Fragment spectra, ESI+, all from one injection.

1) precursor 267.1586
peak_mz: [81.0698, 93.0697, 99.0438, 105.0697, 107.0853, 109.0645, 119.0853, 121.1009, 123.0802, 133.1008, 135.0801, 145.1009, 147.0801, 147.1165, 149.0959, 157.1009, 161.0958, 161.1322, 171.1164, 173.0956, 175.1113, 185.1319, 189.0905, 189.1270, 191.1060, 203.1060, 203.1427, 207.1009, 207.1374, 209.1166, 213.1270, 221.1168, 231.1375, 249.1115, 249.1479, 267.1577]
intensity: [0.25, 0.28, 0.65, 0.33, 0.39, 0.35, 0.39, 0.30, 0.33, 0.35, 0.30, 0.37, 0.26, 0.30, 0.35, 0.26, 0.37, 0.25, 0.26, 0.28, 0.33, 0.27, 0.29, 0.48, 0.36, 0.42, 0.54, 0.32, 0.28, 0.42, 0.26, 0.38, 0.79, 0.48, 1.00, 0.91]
ann: ["C6H9+", "C7H9+", "C5H7O2+", "C8H9+", "C8H11+", "C7H9O+", "C9H11+", null, "C8H11O+", null, "C9H11O+", null, "C10H11O+", "C11H15+", "C10H13O+", "C12H13+", "C11H13O+", "C12H17+", "C13H15+ loss of C2H8O4", "C12H13O+ loss of C3H10O3", "C12H15O+ loss of C3H8O3", "C14H17+ loss of CH6O4", "C12H13O2+ loss of C3H10O2", "C13H17O+ loss of C2H6O3", "C12H15O2+ loss of C3H8O2", "C13H15O2+ loss of C2H8O2", "C14H19O+ loss of CH2O2 + H2O", "C12H15O3+ loss of C3H8O", "C13H19O2+ loss of C2H4O2", "C12H17O3+ loss of C3H6O", "C15H17O+ loss of 3 H2O", "C13H17O3+ loss of C2H6O", "C15H19O2+ loss of 2 H2O", null, "C15H21O3+ loss of H2O", "precursor"]
Interpretation: Composition C15H23O4+; not identified further. Retention 5.4 min.

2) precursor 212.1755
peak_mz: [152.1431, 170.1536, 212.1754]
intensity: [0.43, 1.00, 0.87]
ann: ["C10H18N+ loss of CH4N2O", "C10H20NO+ loss of CH2N2", "precursor"]
Interpretation: C11H22N3O+; most likely C11H21N3O as [M+H]+. No structure assigned. Retention 5.5 min.

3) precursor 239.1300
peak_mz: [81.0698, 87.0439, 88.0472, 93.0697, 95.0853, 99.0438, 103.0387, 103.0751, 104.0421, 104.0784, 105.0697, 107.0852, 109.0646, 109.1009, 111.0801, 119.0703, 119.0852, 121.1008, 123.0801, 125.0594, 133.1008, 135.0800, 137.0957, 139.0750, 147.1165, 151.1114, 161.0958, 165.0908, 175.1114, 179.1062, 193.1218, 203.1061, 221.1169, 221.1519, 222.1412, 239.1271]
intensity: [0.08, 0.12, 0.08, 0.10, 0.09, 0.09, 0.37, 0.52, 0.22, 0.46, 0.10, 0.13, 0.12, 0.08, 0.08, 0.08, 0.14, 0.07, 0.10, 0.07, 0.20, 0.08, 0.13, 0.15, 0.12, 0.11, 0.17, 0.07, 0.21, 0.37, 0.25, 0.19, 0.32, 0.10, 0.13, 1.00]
ann: ["C6H9+", "C4H7O2+", null, "C7H9+", "C7H11+", "C5H7O2+", "C4H7O3+", "C5H11O2+", null, null, "C8H9+", "C8H11+", "C7H9O+", "C8H13+", "C7H11O+", "C5H11O3+", "C9H11+", null, "C8H11O+", "C7H9O2+", null, "C9H11O+", "C9H13O+", "C8H11O2+", "C11H15+ loss of C2H4O4", "C10H15O+ loss of C3H4O3", "C11H13O+ loss of C2H6O3", "C10H13O2+ loss of C3H6O2", "C12H15O+ loss of CH2O2 + H2O", "C11H15O2+ loss of C2H4O2", "C12H17O2+ loss of CH2O2", "C13H15O2+ loss of 2 H2O", "C13H17O3+ loss of H2O", null, null, "precursor"]
Interpretation: Composition C13H19O4+; not identified further. Retention 5.5 min.
